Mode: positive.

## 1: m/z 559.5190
[(55.0549, 34.7%)[C4H7+] (57.0705, 23.5%)[C4H9+] (67.0548, 49.6%)[C5H7+] (69.0704, 78.2%)[C5H9+] (71.0861, 13.1%)[C5H11+] (81.0703, 87.5%)[C6H9+] (83.0860, 66.5%)[C6H11+] (93.0702, 19.6%)[C7H9+] (95.0859, 100.0%)[C7H11+] (97.0650, 12.9%)[C6H9O+] (97.1015, 46.9%)[C7H13+] (100.0758, 18.1%)[C5H10NO+] (105.0701, 10.8%)[C8H9+] (107.0856, 23.9%)[C8H11+] (109.1013, 66.7%)[C8H13+] (111.0806, 13.9%)[C7H11O+] (111.1170, 13.9%)[C8H15+] (114.0914, 18.9%)[C6H12NO+] (119.0856, 18.8%)[C9H11+] (121.1012, 28.2%)[C9H13+] (123.1168, 34.3%)[C9H15+] (128.1069, 12.1%)[C7H14NO+] (133.1011, 21.1%)[C10H13+] (135.1166, 21.7%)[C10H15+] (137.1323, 19.7%)[C10H17+] (147.1168, 20.4%)[C11H15+] (149.1325, 22.3%)[C11H17+] (151.1478, 11.7%)[C11H19+] (161.1322, 20.4%)[C12H17+] (163.1482, 17.9%)[C12H19+] (165.1637, 12.2%)[C12H21+] (175.1481, 16.8%)[C13H19+] (189.1630, 10.9%)[C14H21+] (245.2260, 43.5%)[C18H29+] (263.2366, 64.2%)[C18H31O+] (280.2627, 17.9%)]
Call: Ion formula C36H67N2O2+; adduct and structure open. Elutes at 350 s.

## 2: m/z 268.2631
[(55.0548, 32.9%)[C4H7+] (57.0705, 61.1%)[C4H9+] (67.0548, 20.5%)[C5H7+] (69.0704, 93.6%)[C5H9+ (loss of C12H25NO)] (71.0861, 38.0%)[C5H11+ (loss of C12H23NO)] (72.0814, 9.2%)[C4H10N+ (loss of C13H24O)] (79.0546, 7.0%)[C6H7+ (loss of C11H27NO)] (81.0704, 41.6%)[C6H9+ (loss of C11H25NO)] (83.0860, 100.0%)[C6H11+ (loss of C11H23NO)] (85.1016, 15.1%)[C6H13+ (loss of C11H21NO)] (86.0604, 17.8%)[C4H8NO+ (loss of C13H26)] (93.0703, 16.7%)[C7H9+ (loss of C10H25NO)] (95.0859, 43.0%)[C7H11+ (loss of C10H23NO)] (97.0651, 23.8%)[C6H9O+ (loss of C11H25N)] (97.1015, 74.9%)[C7H13+ (loss of C10H21NO)] (100.0760, 28.3%)[C5H10NO+ (loss of C12H24)] (107.0858, 20.2%)[C8H11+ (loss of C9H23NO)] (109.1014, 21.6%)[C8H13+ (loss of C9H21NO)] (111.0807, 23.9%)[C7H11O+ (loss of C10H23N)] (111.1170, 27.7%)[C8H15+ (loss of C9H19NO)] (114.0915, 30.6%)[C6H12NO+ (loss of C11H22)] (121.1013, 24.7%)[C9H13+ (loss of C8H21NO)] (123.1167, 14.6%)[C9H15+ (loss of C8H19NO)] (125.0962, 15.6%)[C8H13O+ (loss of C9H21N)] (125.1329, 7.0%)[C9H17+ (loss of C8H17NO)] (128.1067, 14.5%)[C7H14NO+ (loss of C10H20)] (135.1168, 38.5%)[C10H15+ (loss of C7H19NO)] (137.1323, 7.9%)[C10H17+ (loss of C7H17NO)] (139.1115, 10.8%)[C9H15O+ (loss of C8H19N)] (142.1227, 7.6%)[C8H16NO+ (loss of C9H18)] (149.1324, 23.5%) (163.1483, 14.1%) (177.1638, 8.6%) (233.2263, 35.9%)[C17H29+ (loss of H2O + NH3)] (251.2365, 25.4%)[C17H31O+ (loss of NH3)] (268.2630, 51.5%)[C17H34NO+ (precursor)]]
Call: Ion formula C17H34NO+; adduct and structure open. Elutes at 351 s.

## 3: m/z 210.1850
[(55.0549, 23.1%)[C4H7+ (loss of C9H17NO)] (57.0706, 7.7%)[C4H9+ (loss of C9H15NO)] (67.0548, 29.7%)[C5H7+ (loss of C8H17NO)] (69.0340, 5.3%)[C4H5O+ (loss of C9H19N)] (69.0704, 26.3%)[C5H9+ (loss of C8H15NO)] (70.0656, 6.2%)[C4H8N+ (loss of C9H16O)] (72.0814, 7.2%)[C4H10N+ (loss of C9H14O)] (79.0547, 5.7%)[C6H7+ (loss of C7H17NO)] (81.0703, 47.7%)[C6H9+ (loss of C7H15NO)] (83.0859, 41.8%)[C6H11+ (loss of C7H13NO)] (84.0814, 5.6%)[C5H10N+ (loss of C8H14O)] (86.0608, 6.5%)[C4H8NO+ (loss of C9H16)] (91.0545, 7.9%)[C7H7+ (loss of C6H17NO)] (93.0703, 14.8%)[C7H9+ (loss of C6H15NO)] (95.0858, 97.1%)[C7H11+ (loss of C6H13NO)] (97.0652, 10.6%)[C6H9O+ (loss of C7H15N)] (97.1013, 12.4%)[C7H13+ (loss of C6H11NO)] (100.0760, 15.4%)[C5H10NO+ (loss of C8H14)] (105.0703, 6.8%)[C8H9+ (loss of C5H15NO)] (107.0861, 9.1%)[C8H11+ (loss of C5H13NO)] (109.1014, 61.9%)[C8H13+ (loss of C5H11NO)] (111.0804, 15.7%)[C7H11O+ (loss of C6H13N)] (114.0916, 21.0%)[C6H12NO+ (loss of C7H12)] (119.0856, 16.9%) (121.1017, 6.8%)[C9H13+ (loss of C4H11NO)] (128.1075, 12.1%)[C7H14NO+ (loss of C6H10)] (133.1013, 21.4%)[C10H13+ (loss of C3H11NO)] (147.1169, 12.9%)[C11H15+ (loss of C2H9NO)] (149.1316, 6.4%) (151.1483, 11.5%)[C11H19+ (loss of C2H5NO)] (175.1481, 100.0%)[C13H19+ (loss of H2O + NH3)] (193.1586, 64.8%)[C13H21O+ (loss of NH3)] (210.1849, 59.7%)[C13H24NO+ (precursor)]]
Call: Ion formula C13H24NO+; adduct and structure open. Elutes at 351 s.

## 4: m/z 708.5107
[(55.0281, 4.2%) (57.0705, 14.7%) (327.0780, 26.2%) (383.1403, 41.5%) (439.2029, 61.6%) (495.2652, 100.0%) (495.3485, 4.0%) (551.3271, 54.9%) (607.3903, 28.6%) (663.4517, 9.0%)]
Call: Unassigned. Elutes at 352 s.

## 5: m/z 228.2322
[(55.0547, 7.6%)[C4H7+ (loss of C10H23NO)] (57.0703, 6.6%)[C4H9+ (loss of C10H21NO)] (67.0546, 7.0%)[C5H7+ (loss of C9H23NO)] (68.8989, 2.5%) (69.0702, 11.7%)[C5H9+ (loss of C9H21NO)] (70.0656, 3.1%)[C4H8N+ (loss of C10H22O)] (71.0858, 3.9%)[C5H11+ (loss of C9H19NO)] (81.0701, 10.8%)[C6H9+ (loss of C8H21NO)] (83.0859, 11.9%)[C6H11+ (loss of C8H19NO)] (88.0761, 4.2%)[C4H10NO+ (loss of C10H20)] (95.0861, 22.5%)[C7H11+ (loss of C7H19NO)] (97.1013, 6.1%)[C7H13+ (loss of C7H17NO)] (102.0911, 2.8%)[C5H12NO+ (loss of C9H18)] (107.0856, 2.5%)[C8H11+ (loss of C6H19NO)] (109.1014, 10.1%)[C8H13+ (loss of C6H17NO)] (116.1061, 4.5%) (133.1015, 2.8%) (225.0536, 3.3%) (228.2318, 100.0%)[C14H30NO+ (precursor)]]
Call: C14H30NO+; most likely C14H29NO as [M+H]+. No structure assigned. Elutes at 354 s.

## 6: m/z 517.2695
[(57.0706, 5.6%)[C4H9+] (85.1019, 10.2%)[C6H13+] (219.1350, 8.3%)[C9H19N2O4+] (225.0658, 23.1%)[C13H9N2O2+] (251.0814, 4.1%)[C15H11N2O2+] (263.0812, 25.0%)[C16H11N2O2+] (264.0891, 19.3%)[C16H12N2O2+•] (265.0959, 8.3%) (292.0839, 11.5%)[C17H12N2O3+•] (293.0918, 5.2%)[C17H13N2O3+] (302.0682, 10.7%)[C18H10N2O3+•] (305.0555, 8.4%)[C17H9N2O4+] (305.0931, 7.5%)[C18H13N2O3+] (320.0787, 19.3%)[C18H12N2O4+•] (333.0879, 4.2%)[C19H13N2O4+ (loss of C12H24O)] (348.0748, 5.2%) (348.1833, 14.6%)[C22H24N2O2+•] (349.1905, 16.2%)[C22H25N2O2+ (loss of C9H12O3)] (359.1760, 5.7%)[C23H23N2O2+ (loss of C8H14O3)] (376.1778, 14.4%)[C23H24N2O3+•] (377.1867, 22.4%)[C23H25N2O3+ (loss of C8H12O2)] (387.1704, 7.5%)[C24H23N2O3+ (loss of C7H14O2)] (404.1726, 58.9%)[C24H24N2O4+•] (405.1804, 100.0%)[C24H25N2O4+ (loss of C7H12O)] (415.1643, 17.3%) (418.1520, 30.5%)[C24H22N2O5+•] (419.1600, 19.3%)[C24H23N2O5+ (loss of C7H14)] (471.2674, 4.0%) (489.2760, 18.0%)[C30H37N2O4+ (loss of CO)] (499.2570, 10.9%) (500.2653, 26.3%) (517.2703, 65.4%)[C31H37N2O5+ (precursor)]]
Call: Ion C31H37N2O5+; neutral C31H36N2O5, RDBE 15; structure open. Elutes at 355 s.

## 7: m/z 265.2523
[(55.0549, 44.0%)[C4H7+] (57.0341, 6.0%)[C3H5O+] (57.0705, 33.0%)[C4H9+] (67.0548, 35.3%)[C5H7+ (loss of C13H26O)] (69.0704, 100.0%)[C5H9+ (loss of C13H24O)] (71.0497, 6.5%)[C4H7O+ (loss of C14H26)] (71.0861, 19.6%)[C5H11+ (loss of C13H22O)] (79.0547, 11.8%)[C6H7+ (loss of C12H26O)] (81.0703, 60.1%)[C6H9+ (loss of C12H24O)] (83.0860, 85.7%)[C6H11+ (loss of C12H22O)] (85.0652, 6.6%)[C5H9O+ (loss of C13H24)] (85.1016, 11.3%)[C6H13+ (loss of C12H20O)] (93.0702, 22.5%)[C7H9+ (loss of C11H24O)] (95.0858, 67.9%)[C7H11+ (loss of C11H22O)] (97.0651, 14.5%)[C6H9O+ (loss of C12H24)] (97.1015, 72.2%)[C7H13+ (loss of C11H20O)] (99.0807, 6.6%)[C6H11O+ (loss of C12H22)] (107.0857, 18.6%)[C8H11+ (loss of C10H22O)] (109.1013, 38.2%)[C8H13+ (loss of C10H20O)] (111.0807, 13.8%)[C7H11O+ (loss of C11H22)] (111.1170, 26.0%)[C8H15+ (loss of C10H18O)] (121.1012, 35.2%)[C9H13+ (loss of C9H20O)] (123.1169, 13.4%)[C9H15+ (loss of C9H18O)] (125.0961, 5.8%)[C8H13O+ (loss of C10H20)] (125.1326, 4.9%)[C9H17+ (loss of C9H16O)] (135.1167, 35.5%)[C10H15+ (loss of C8H18O)] (137.1324, 6.9%)[C10H17+ (loss of C8H16O)] (149.1323, 19.8%)[C11H17+ (loss of C7H16O)] (151.1479, 6.6%)[C11H19+ (loss of C7H14O)] (163.1479, 9.0%)[C12H19+ (loss of C6H14O)] (165.1637, 4.9%)[C12H21+ (loss of C6H12O)] (177.1636, 5.3%)[C13H21+ (loss of C5H12O)] (247.2417, 26.7%)[C18H31+ (loss of H2O)] (265.2520, 51.5%)[C18H33O+ (precursor)]]
Call: Ion formula C18H33O+; adduct and structure open. Likely class: Fatty Acyls. Elutes at 355 s.

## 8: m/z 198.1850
[(55.0549, 40.3%)[C4H7+ (loss of C8H17NO)] (57.0705, 33.6%)[C4H9+ (loss of C8H15NO)] (67.0548, 11.5%)[C5H7+ (loss of C7H17NO)] (69.0704, 52.3%)[C5H9+ (loss of C7H15NO)] (71.0496, 6.4%)[C4H7O+ (loss of C8H17N)] (71.0860, 17.4%)[C5H11+ (loss of C7H13NO)] (72.0813, 8.6%)[C4H10N+ (loss of C8H14O)] (79.0546, 5.1%)[C6H7+ (loss of C6H17NO)] (81.0704, 28.7%)[C6H9+ (loss of C6H15NO)] (83.0496, 4.4%)[C5H7O+ (loss of C7H17N)] (83.0859, 100.0%)[C6H11+ (loss of C6H13NO)] (85.0650, 6.1%)[C5H9O+ (loss of C7H15N)] (85.1014, 4.9%)[C6H13+ (loss of C6H11NO)] (86.0605, 16.9%)[C4H8NO+ (loss of C8H16)] (93.0703, 13.2%)[C7H9+ (loss of C5H15NO)] (95.0859, 23.2%)[C7H11+ (loss of C5H13NO)] (97.0651, 19.8%)[C6H9O+ (loss of C6H15N)] (97.1014, 56.0%)[C7H13+ (loss of C5H11NO)] (99.0806, 4.6%)[C6H11O+ (loss of C6H13N)] (100.0760, 27.2%)[C5H10NO+ (loss of C7H14)] (107.0858, 28.2%)[C8H11+ (loss of C4H13NO)] (109.1012, 11.0%)[C8H13+ (loss of C4H11NO)] (111.0806, 20.7%)[C7H11O+ (loss of C5H13N)] (114.0915, 24.1%)[C6H12NO+ (loss of C6H12)] (121.1012, 21.5%)[C9H13+ (loss of C3H11NO)] (123.1170, 7.6%)[C9H15+ (loss of C3H9NO)] (125.0960, 15.2%)[C8H13O+ (loss of C4H11N)] (128.1070, 11.4%)[C7H14NO+ (loss of C5H10)] (135.1167, 11.2%)[C10H15+ (loss of C2H9NO)] (139.1117, 5.4%)[C9H15O+ (loss of C3H9N)] (139.1480, 6.9%)[C10H19+ (loss of C2H5NO)] (142.1223, 6.3%)[C8H16NO+ (loss of C4H8)] (156.1745, 8.2%)[C10H22N+ (loss of C2H2O)] (163.1479, 60.0%)[C12H19+ (loss of H2O + NH3)] (181.1584, 33.5%)[C12H21O+ (loss of NH3)] (198.1852, 68.0%)[C12H24NO+ (precursor)]]
Call: Ion formula C12H24NO+; adduct and structure open. Likely class: Fatty Acyls. Elutes at 356 s.
Possible structures for C12H25NO2 [M+H-H2O]+ (probability): 3-hydroxydodecanamide, CCCCCCCCCC(O)CC(N)=O 7%; CCCCCCC(O)CCCCC(N)=O (in silico) 3%; not listed 90%

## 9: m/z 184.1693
[(55.0549, 28.0%)[C4H7+ (loss of C7H15NO)] (57.0340, 6.4%)[C3H5O+ (loss of C8H17N)] (57.0705, 29.6%)[C4H9+ (loss of C7H13NO)] (67.0549, 10.0%)[C5H7+ (loss of C6H15NO)] (69.0704, 94.5%)[C5H9+ (loss of C6H13NO)] (71.0498, 8.8%)[C4H7O+ (loss of C7H15N)] (71.0861, 15.5%)[C5H11+ (loss of C6H11NO)] (72.0812, 9.0%)[C4H10N+ (loss of C7H12O)] (79.0546, 4.3%)[C6H7+ (loss of C5H15NO)] (81.0703, 17.3%)[C6H9+ (loss of C5H13NO)] (83.0500, 6.2%)[C5H7O+ (loss of C6H15N)] (83.0860, 100.0%)[C6H11+ (loss of C5H11NO)] (85.0651, 5.1%)[C5H9O+ (loss of C6H13N)] (85.1014, 4.7%)[C6H13+ (loss of C5H9NO)] (86.0605, 17.3%)[C4H8NO+ (loss of C7H14)] (86.0967, 4.1%)[C5H12N+ (loss of C6H10O)] (93.0703, 20.8%)[C7H9+ (loss of C4H13NO)] (95.0859, 17.1%)[C7H11+ (loss of C4H11NO)] (97.0651, 23.2%)[C6H9O+ (loss of C5H13N)] (97.1014, 14.1%)[C7H13+ (loss of C4H9NO)] (100.0760, 28.3%)[C5H10NO+ (loss of C6H12)] (107.0857, 25.0%)[C8H11+ (loss of C3H11NO)] (109.1014, 17.6%)[C8H13+ (loss of C3H9NO)] (111.0806, 23.7%)[C7H11O+ (loss of C4H11N)] (114.0915, 26.7%)[C6H12NO+ (loss of C5H10)] (121.1012, 15.4%)[C9H13+ (loss of C2H9NO)] (125.0962, 10.2%)[C8H13O+ (loss of C3H9N)] (125.1325, 15.9%)[C9H17+ (loss of C2H5NO)] (128.1071, 12.4%)[C7H14NO+ (loss of C4H8)] (142.1588, 12.0%)[C9H20N+ (loss of C2H2O)] (149.1323, 73.1%)[C11H17+ (loss of H2O + NH3)] (167.1428, 41.5%)[C11H19O+ (loss of NH3)] (184.1694, 70.7%)[C11H22NO+ (precursor)]]
Call: Ion formula C11H22NO+; adduct and structure open. Elutes at 356 s.
Possible structures for C11H23NO2 [M+H-H2O]+ (probability): 3-hydroxyundecanamide, CCCCCCCCC(O)CC(N)=O 23%; not listed 77%

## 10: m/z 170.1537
[(55.0549, 8.8%)[C4H7+ (loss of C6H13NO)] (57.0340, 4.9%)[C3H5O+ (loss of C7H15N)] (57.0705, 18.1%)[C4H9+ (loss of C6H11NO)] (67.0549, 6.2%)[C5H7+ (loss of C5H13NO)] (69.0704, 100.0%)[C5H9+ (loss of C5H11NO)] (71.0496, 5.2%)[C4H7O+ (loss of C6H13N)] (71.0862, 11.3%)[C5H11+ (loss of C5H9NO)] (72.0812, 7.5%)[C4H10N+ (loss of C6H10O)] (79.0545, 4.2%)[C6H7+ (loss of C4H13NO)] (81.0703, 17.8%)[C6H9+ (loss of C4H11NO)] (83.0496, 6.3%)[C5H7O+ (loss of C5H13N)] (83.0860, 16.0%)[C6H11+ (loss of C4H9NO)] (86.0605, 14.0%)[C4H8NO+ (loss of C6H12)] (92.0499, 12.2%) (93.0577, 10.5%) (93.0702, 16.7%)[C7H9+ (loss of C3H11NO)] (95.0859, 16.0%)[C7H11+ (loss of C3H9NO)] (97.0651, 23.2%)[C6H9O+ (loss of C4H11N)] (100.0759, 26.3%)[C5H10NO+ (loss of C5H10)] (107.0858, 18.2%)[C8H11+ (loss of C2H9NO)] (109.1014, 9.9%)[C8H13+ (loss of C2H7NO)] (111.0807, 12.4%)[C7H11O+ (loss of C3H9N)] (111.1170, 29.4%)[C8H15+ (loss of C2H5NO)] (114.0916, 17.9%)[C6H12NO+ (loss of C4H8)] (128.1435, 9.4%)[C8H18N+ (loss of C2H2O)] (135.1168, 41.4%)[C10H15+ (loss of H2O + NH3)] (153.1272, 39.1%)[C10H17O+ (loss of NH3)] (170.1537, 53.7%)[C10H20NO+ (precursor)]]
Call: Ion formula C10H20NO+; adduct and structure open. Elutes at 356 s.

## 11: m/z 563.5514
[(55.0549, 25.9%)[C4H7+] (57.0705, 44.3%)[C4H9+] (67.0548, 19.4%)[C5H7+] (69.0704, 78.1%)[C5H9+] (71.0861, 34.9%)[C5H11+] (81.0703, 39.1%)[C6H9+] (83.0860, 82.0%)[C6H11+] (85.1017, 17.4%)[C6H13+] (86.0605, 13.0%)[C4H8NO+] (93.0703, 15.0%)[C7H9+] (95.0858, 44.0%)[C7H11+] (97.0651, 21.9%)[C6H9O+] (97.1015, 75.9%)[C7H13+] (100.0760, 28.2%)[C5H10NO+] (107.0857, 19.3%)[C8H11+] (109.1014, 26.0%)[C8H13+] (111.0806, 20.5%)[C7H11O+] (111.1170, 32.7%)[C8H15+] (114.0915, 27.9%)[C6H12NO+] (121.1013, 29.1%)[C9H13+] (123.1168, 12.6%)[C9H15+] (125.0962, 14.9%)[C8H13O+] (125.1324, 9.5%)[C9H17+] (128.1070, 17.6%)[C7H14NO+] (135.1167, 37.5%)[C10H15+] (137.1325, 7.2%)[C10H17+] (139.1116, 10.9%)[C9H15O+] (142.1225, 9.8%)[C8H16NO+] (149.1323, 28.0%)[C11H17+] (153.1272, 8.2%)[C10H17O+] (163.1479, 15.8%)[C12H19+] (177.1634, 10.5%)[C13H21+] (191.1792, 7.6%)[C14H23+] (247.2417, 47.6%)[C18H31+] (265.2522, 39.7%)[C18H33O+] (282.2787, 100.0%)[C18H36NO+]]
Call: Ion formula C36H71N2O2+; adduct and structure open. Likely class: Fatty Acyls. Elutes at 357 s.

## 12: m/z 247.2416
[(55.0549, 13.8%)[C4H7+ (loss of C14H24)] (57.0705, 13.7%)[C4H9+ (loss of C14H22)] (67.0548, 39.6%)[C5H7+ (loss of C13H24)] (69.0704, 26.0%)[C5H9+ (loss of C13H22)] (71.0861, 8.6%)[C5H11+ (loss of C13H20)] (79.0547, 32.1%)[C6H7+ (loss of C12H24)] (81.0703, 64.9%)[C6H9+ (loss of C12H22)] (83.0860, 21.4%)[C6H11+ (loss of C12H20)] (93.0702, 69.8%)[C7H9+ (loss of C11H22)] (95.0858, 64.0%)[C7H11+ (loss of C11H20)] (97.1015, 11.6%)[C7H13+ (loss of C11H18)] (107.0857, 60.5%)[C8H11+ (loss of C10H20)] (109.1014, 33.4%)[C8H13+ (loss of C10H18)] (121.1012, 89.4%)[C9H13+ (loss of C9H18)] (123.1169, 12.7%)[C9H15+ (loss of C9H16)] (135.1167, 100.0%)[C10H15+ (loss of C8H16)] (137.1323, 5.9%)[C10H17+ (loss of C8H14)] (149.1323, 60.4%)[C11H17+ (loss of C7H14)] (151.1480, 6.6%)[C11H19+ (loss of C7H12)] (163.1479, 30.8%)[C12H19+ (loss of C6H12)] (165.1637, 7.8%)[C12H21+ (loss of C6H10)] (177.1635, 16.7%)[C13H21+ (loss of C5H10)] (191.1792, 12.5%)[C14H23+ (loss of C4H8)] (205.1948, 5.2%)[C15H25+ (loss of C3H6)] (247.2417, 89.5%)[C18H31+ (precursor)]]
Call: Ion formula C18H31+; adduct and structure open. Co-elutes with scan 7, which gives this ion as a fragment: possibly formed in the source. Elutes at 357 s.

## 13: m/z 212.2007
[(55.0549, 45.5%)[C4H7+ (loss of C9H19NO)] (57.0705, 40.2%)[C4H9+ (loss of C9H17NO)] (67.0548, 10.7%)[C5H7+ (loss of C8H19NO)] (69.0704, 100.0%)[C5H9+ (loss of C8H17NO)] (71.0498, 6.9%)[C4H7O+ (loss of C9H19N)] (71.0861, 27.6%)[C5H11+ (loss of C8H15NO)] (72.0814, 10.7%)[C4H10N+ (loss of C9H16O)] (79.0548, 6.4%)[C6H7+ (loss of C7H19NO)] (81.0703, 31.7%)[C6H9+ (loss of C7H17NO)] (83.0495, 6.5%)[C5H7O+ (loss of C8H19N)] (83.0860, 78.2%)[C6H11+ (loss of C7H15NO)] (85.0653, 6.5%)[C5H9O+ (loss of C8H17N)] (85.1019, 7.3%)[C6H13+ (loss of C7H13NO)] (86.0605, 17.7%)[C4H8NO+ (loss of C9H18)] (93.0702, 16.1%)[C7H9+ (loss of C6H17NO)] (95.0859, 43.1%)[C7H11+ (loss of C6H15NO)] (97.0650, 27.3%)[C6H9O+ (loss of C7H17N)] (97.1015, 88.5%)[C7H13+ (loss of C6H13NO)] (99.0807, 5.8%)[C6H11O+ (loss of C7H15N)] (100.0760, 34.5%)[C5H10NO+ (loss of C8H16)] (107.0856, 24.4%)[C8H11+ (loss of C5H15NO)] (109.1012, 15.3%)[C8H13+ (loss of C5H13NO)] (111.0807, 23.5%)[C7H11O+ (loss of C6H15N)] (111.1170, 28.4%)[C8H15+ (loss of C5H11NO)] (114.0914, 30.0%)[C6H12NO+ (loss of C7H14)] (121.1013, 38.8%) (123.1174, 5.9%)[C9H15+ (loss of C4H11NO)] (125.0959, 19.1%)[C8H13O+ (loss of C5H13N)] (128.1069, 13.5%)[C7H14NO+ (loss of C6H12)] (135.1168, 24.1%)[C10H15+ (loss of C3H11NO)] (139.1113, 12.6%)[C9H15O+ (loss of C4H11N)] (142.1225, 9.0%)[C8H16NO+ (loss of C5H10)] (170.1903, 9.1%)[C11H24N+ (loss of C2H2O)] (177.1636, 63.0%)[C13H21+ (loss of H2O + NH3)] (195.1741, 39.6%)[C13H23O+ (loss of NH3)] (212.2007, 85.4%)[C13H26NO+ (precursor)]]
Call: Ion formula C13H26NO+; adduct and structure open. Elutes at 358 s.

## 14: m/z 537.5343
[(57.0704, 8.5%)[C4H9+] (69.0703, 11.1%)[C5H9+] (81.0704, 5.0%)[C6H9+] (83.0859, 10.4%)[C6H11+] (88.0756, 4.6%)[C4H10NO+] (95.0855, 5.9%)[C7H11+] (97.1014, 12.1%)[C7H13+] (111.0804, 4.8%)[C7H11O+] (111.1169, 5.1%)[C8H15+] (247.2414, 4.3%)[C18H31+] (256.2630, 100.0%)[C16H34NO+] (282.2789, 16.1%)[C18H36NO+] (303.3455, 4.0%)]
Call: Ion formula C34H69N2O2+; adduct and structure open. Likely class: Fatty Acyls. Elutes at 359 s.

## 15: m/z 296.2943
[(55.0548, 39.2%)[C4H7+] (57.0705, 72.6%)[C4H9+] (58.0293, 9.7%) (67.0548, 20.7%)[C5H7+] (69.0704, 100.0%)[C5H9+] (71.0861, 44.4%)[C5H11+] (72.0812, 8.1%)[C4H10N+] (79.0546, 9.7%)[C6H7+] (81.0703, 43.3%)[C6H9+] (83.0859, 89.6%)[C6H11+] (85.1016, 23.1%)[C6H13+] (86.0606, 13.6%)[C4H8NO+] (93.0702, 18.7%)[C7H9+] (95.0859, 50.2%)[C7H11+] (97.0651, 25.5%)[C6H9O+ (loss of C13H29N)] (97.1014, 74.0%)[C7H13+ (loss of C12H25NO)] (100.0758, 25.3%)[C5H10NO+ (loss of C14H28)] (107.0855, 22.2%)[C8H11+ (loss of C11H27NO)] (109.1014, 29.9%)[C8H13+ (loss of C11H25NO)] (111.0805, 19.8%)[C7H11O+ (loss of C12H27N)] (111.1170, 32.3%)[C8H15+ (loss of C11H23NO)] (114.0916, 29.0%)[C6H12NO+ (loss of C13H26)] (121.1013, 26.3%)[C9H13+ (loss of C10H25NO)] (123.1168, 9.6%)[C9H15+ (loss of C10H23NO)] (125.0959, 17.4%)[C8H13O+ (loss of C11H25N)] (125.1322, 7.5%)[C9H17+ (loss of C10H21NO)] (128.1068, 19.4%)[C7H14NO+ (loss of C12H24)] (135.1167, 34.5%)[C10H15+ (loss of C9H23NO)] (139.1112, 9.5%)[C9H15O+ (loss of C10H23N)] (142.1223, 9.4%)[C8H16NO+ (loss of C11H22)] (149.1322, 23.2%)[C11H17+ (loss of C8H21NO)] (156.1379, 9.2%)[C9H18NO+ (loss of C10H20)] (163.1476, 13.4%) (261.2572, 22.9%)[C19H33+ (loss of H2O + NH3)] (279.2674, 15.6%) (296.2950, 39.2%)[C19H38NO+ (precursor)]]
Call: Level 3: related to FA 18:1 amide, with +CH2 (+14.0157 Da). Formula C19H37NO, [M+H]+. Suggests one more CH2 (methylated form or homolog). Elutes at 363 s.

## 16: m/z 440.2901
[(57.0705, 9.6%)[C4H9+] (183.0551, 87.3%)[C11H7N2O+] (198.0659, 21.4%)[C11H8N3O+] (226.0607, 38.7%)[C12H8N3O2+] (239.0679, 4.4%) (327.0776, 4.3%) (328.0814, 9.0%) (384.1423, 4.9%) (394.2857, 7.3%)[C25H36N3O+ (loss of CH2O2)] (422.2796, 100.0%)[C26H36N3O2+ (loss of H2O)]]
Call: Ion formula C26H38N3O3+; adduct and structure open. Likely class: Pyridines and derivatives. Elutes at 365 s.

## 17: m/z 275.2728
[(55.0548, 14.9%)[C4H7+] (57.0704, 14.3%)[C4H9+] (67.0547, 38.1%)[C5H7+] (69.0705, 28.9%)[C5H9+] (71.0858, 4.9%)[C5H11+] (79.0546, 29.8%)[C6H7+ (loss of C14H28)] (81.0704, 64.6%)[C6H9+ (loss of C14H26)] (83.0858, 23.6%)[C6H11+ (loss of C14H24)] (93.0703, 61.9%)[C7H9+ (loss of C13H26)] (95.0858, 64.5%)[C7H11+ (loss of C13H24)] (97.1013, 9.4%)[C7H13+ (loss of C13H22)] (107.0857, 45.6%)[C8H11+ (loss of C12H24)] (109.1011, 33.5%)[C8H13+ (loss of C12H22)] (121.1011, 69.1%)[C9H13+ (loss of C11H22)] (123.1166, 17.0%)[C9H15+ (loss of C11H20)] (133.1024, 4.7%) (135.1166, 100.0%)[C10H15+ (loss of C10H20)] (137.1320, 8.5%)[C10H17+ (loss of C10H18)] (149.1325, 58.2%)[C11H17+ (loss of C9H18)] (163.1476, 28.7%)[C12H19+ (loss of C8H16)] (177.1636, 15.5%)[C13H21+ (loss of C7H14)] (179.1796, 4.7%)[C13H23+ (loss of C7H12)] (191.1791, 9.3%)[C14H23+ (loss of C6H12)] (193.1950, 8.0%)[C14H25+ (loss of C6H10)] (219.2108, 8.1%)[C16H27+ (loss of C4H8)] (225.0396, 4.1%) (275.2733, 90.2%)[C20H35+ (precursor)]]
Call: Ion formula C20H35+; adduct and structure open. Elutes at 371 s.

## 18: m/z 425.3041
[(57.0705, 100.0%)[C4H9+] (109.1015, 5.5%)[C8H13+] (139.0751, 4.7%)[C8H11O2+] (211.1113, 9.2%)[C15H15O+] (215.1426, 4.5%)[C15H19O+] (218.9282, 7.6%) (218.9539, 4.6%) (245.1538, 12.6%)[C16H21O2+ (loss of C12H20O)] (257.1148, 4.6%) (285.1848, 13.5%)[C19H25O2+ (loss of C9H16O)] (303.3201, 4.7%) (313.1809, 10.2%)[C20H25O3+ (loss of C8H16)] (341.2440, 7.9%) (369.2419, 15.6%)[C24H33O3+ (loss of C4H8)]]
Call: Ion formula C28H41O3+; adduct and structure open. Elutes at 372 s.

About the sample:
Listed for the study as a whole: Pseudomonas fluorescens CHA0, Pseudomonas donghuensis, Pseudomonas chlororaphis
MS platform: Q Exactive HF
Preparation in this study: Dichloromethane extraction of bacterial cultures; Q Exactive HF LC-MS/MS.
Extract: dichloromethane
Title: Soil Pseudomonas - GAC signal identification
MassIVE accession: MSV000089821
